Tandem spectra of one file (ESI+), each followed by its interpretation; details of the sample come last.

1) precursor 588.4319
103.0758;999 = C5H11O2+|117.0914;754 = C6H13O2+|161.1173;477 = C8H17O3+|89.0602;362 = C4H9O2+|101.0602;308 = C5H9O2+|175.1330;207 = C9H19O3+|147.1020;204 = C7H15O3+|219.1593;188 = C11H23O4+|115.0758;158 = C6H11O2+|571.4039;103|99.0813;87 = C6H11O+|205.1440;84 = C10H21O4+|87.0448;78 = C4H7O2+|233.1752;60 = C12H25O4+|87.0814;59 = C5H11O+|277.2008;56 = C14H29O5+|154.1230;51 = C9H16NO+|97.0656;46 = C6H9O+|263.1860;43 = C13H27O5+|133.0863;42 = C6H13O3+|85.0654;41 = C5H9O+
Which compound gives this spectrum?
Likely formula C28H58O11 ([M+NH4]+, ion C28H62NO11+). Likely class: Organooxygen compounds. Eluted at 7.7 min.

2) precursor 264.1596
246.1489;999 = C15H20NO2+ loss of H2O|94.0656;179 = C6H8N+|120.0447;54 = C7H6NO+|125.0964;43 = C8H13O+
Which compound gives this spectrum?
Likely formula C15H21NO3 ([M+H]+, ion C15H22NO3+). Eluted at 7.6 min.

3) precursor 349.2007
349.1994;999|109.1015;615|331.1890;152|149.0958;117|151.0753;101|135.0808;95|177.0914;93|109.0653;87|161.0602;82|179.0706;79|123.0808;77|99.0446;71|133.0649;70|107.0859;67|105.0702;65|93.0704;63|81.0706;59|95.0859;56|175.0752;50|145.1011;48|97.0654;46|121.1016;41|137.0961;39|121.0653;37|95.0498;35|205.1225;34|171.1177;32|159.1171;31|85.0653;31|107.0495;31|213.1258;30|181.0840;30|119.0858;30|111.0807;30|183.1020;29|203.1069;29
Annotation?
Unassigned. Eluted at 7.6 min.

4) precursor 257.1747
239.1641;999 = C14H23O3+ loss of H2O|221.1537;952 = C14H21O2+ loss of 2 H2O|193.1588;449 = C13H21O+ loss of CH2O2 + H2O|137.0962;446 = C9H13O+|155.1067;369 = C9H15O2+|175.1482;191 = C13H19+ loss of CH6O4|123.1171;188 = C9H15+|95.0861;127 = C7H11+|93.0704;123 = C7H9+|177.1275;82 = C12H17O+ loss of C2H8O3|203.1427;81 = C14H19O+ loss of 3 H2O|151.1119;81 = C10H15O+|161.1325;80 = C12H17+ loss of C2H8O4|133.1013;76 = C10H13+|81.0705;67 = C6H9+|119.0859;55 = C9H11+|109.1015;54 = C8H13+|121.1015;52 = C9H13+|147.1169;44 = C11H15+
What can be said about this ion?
The ion is C14H25O4+. Eluted at 7.6 min.

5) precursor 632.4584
103.0758;999 = C5H11O2+|89.0603;693 = C4H9O2+|117.0914;421 = C6H13O2+|101.0603;361 = C5H9O2+|133.0863;333 = C6H13O3+|161.1170;331 = C8H17O3+|147.1018;280 = C7H15O3+|115.0756;261 = C6H11O2+|87.0446;167 = C4H7O2+|219.1594;139 = C11H23O4+|205.1432;133 = C10H21O4+|175.1326;128 = C9H19O3+|99.0808;100 = C6H11O+|615.4319;78 = C30H63O12+ loss of NH3|177.1122;76 = C8H17O4+|75.0447;70 = C3H7O2+|97.0652;70 = C6H9O+|191.1284;64 = C9H19O4+|80.0551;61|365.2512;52|124.0814;51|102.0681;51|173.1171;50 = C9H17O3+|87.0811;48 = C5H11O+|263.1858;48 = C13H27O5+|502.8625;45
Best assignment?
Likely formula C30H62O12 ([M+NH4]+, ion C30H66NO12+). Likely class: Organooxygen compounds. Eluted at 7.7 min.

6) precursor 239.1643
239.1641;999 = C14H23O3+ precursor|221.1536;669 = C14H21O2+ loss of H2O|137.0961;326 = C9H13O+|177.1274;218 = C12H17O+ loss of C2H6O2|193.1588;207 = C13H21O+ loss of CH2O2|175.1481;198 = C13H19+ loss of CH2O2 + H2O|161.1325;190 = C12H17+ loss of C2H6O3|133.1013;139 = C10H13+|155.1066;138 = C9H15O2+ loss of C5H8O|203.1431;116 = C14H19O+ loss of 2 H2O|147.1168;115 = C11H15+ loss of C3H8O3|119.0858;115 = C9H11+|151.1118;98 = C10H15O+ loss of C4H8O2|95.0860;88 = C7H11+|93.0704;87 = C7H9+|123.1170;80 = C9H15+|179.1431;73 = C12H19O+ loss of C2H4O2|107.0859;72 = C8H11+|109.1015;71 = C8H13+|121.1012;66 = C9H13+|105.0702;62 = C8H9+|123.0807;59 = C8H11O+|81.0705;54 = C6H9+|109.0651;50 = C7H9O+|161.0962;49 = C11H13O+ loss of C3H10O2|159.1168;43 = C12H15+ loss of C2H8O3|163.0755;42|179.1070;41 = C11H15O2+ loss of C3H8O|135.1167;37 = C10H15+|105.0339;36 = C7H5O+|139.1117;35 = C9H15O+|185.1325;35 = C14H17+ loss of 3 H2O|111.0807;32 = C7H11O+|175.1124;32 = C12H15O+ loss of C2H8O2|157.1013;32 = C12H13+ loss of C2H10O3|163.1116;31 = C11H15O+ loss of C3H8O2
What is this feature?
The ion is C14H23O3+. May be an in-source fragment of scan 4. Eluted at 7.6 min.

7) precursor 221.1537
137.0962;999 = C9H13O+ loss of C5H8O|221.1535;722 = C14H21O2+ precursor|90.9772;378|123.0809;185 = C8H11O+ loss of C6H10O|119.0860;170 = C9H11+|109.1016;158 = C8H13+|133.1013;146 = C10H13+ loss of C4H8O2|175.1494;145 = C13H19+ loss of CH2O2|177.1275;136 = C12H17O+ loss of C2H4O|161.0963;131 = C11H13O+ loss of C3H8O|121.1016;128 = C9H13+|203.1438;126 = C14H19O+ loss of H2O|95.0496;114 = C6H7O+|161.1327;114 = C12H17+ loss of C2H4O2|163.1118;104 = C11H15O+ loss of C3H6O|145.1012;102 = C11H13+ loss of C3H8O2|105.0703;87 = C8H9+|147.1165;86 = C11H15+ loss of C3H6O2|95.0859;74 = C7H11+|179.1075;74 = C11H15O2+ loss of C3H6|107.0858;63 = C8H11+|93.0703;61 = C7H9+|174.9847;58|81.0704;56 = C6H9+|175.1122;55 = C12H15O+ loss of C2H6O|185.1322;53 = C14H17+ loss of 2 H2O|157.0166;50|159.1167;49 = C12H15+ loss of C2H6O2|203.1073;47|91.0549;46 = C7H7+|151.1116;46 = C10H15O+ loss of C4H6O|175.0284;45|109.0652;44 = C7H9O+
Which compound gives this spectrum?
The ion is C14H21O2+. Possibly an in-source product of scan 4. Eluted at 7.6 min.

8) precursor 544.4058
117.0913;999 = C6H13O2+|103.0758;688 = C5H11O2+|175.1329;374 = C9H19O3+|161.1173;362 = C8H17O3+|115.0757;202 = C6H11O2+|219.1590;200 = C11H23O4+|101.0602;154 = C5H9O2+|233.1746;111 = C12H25O4+|277.2010;94 = C14H29O5+|527.3784;89|99.0810;46 = C6H11O+|101.0967;45 = C6H13O+
What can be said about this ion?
Likely formula C26H54O10 ([M+NH4]+, ion C26H58NO10+). Eluted at 7.7 min.
Ranked candidates for C26H54O10 [M+NH4]+: CC(O)COC(C)COC(C)COC(C)COC(C)COC(C)COC(C)COC(C)COCCO (in silico): 0.15; CCOCC(O)COC(C)COC(C)COC(C)COC(C)COC(C)COC(C)COC(C)CO: 0.05; CC(CO)OCC(C)OCC(C)OCC(C)OCC(C)OCC(C)OCC(C)OCC(C)OCCO (in silico): 0.05; none of these: 0.75

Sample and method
Organism: Pseudo-nitzschia delicatissima
MS platform: Q Exactive
Extract: 20% methanol
Material: cell extract
Method: Q Exactive, positive mode, top5 DDA
Dataset: Pseudonitzschia Cell Extracts 191228
Accession: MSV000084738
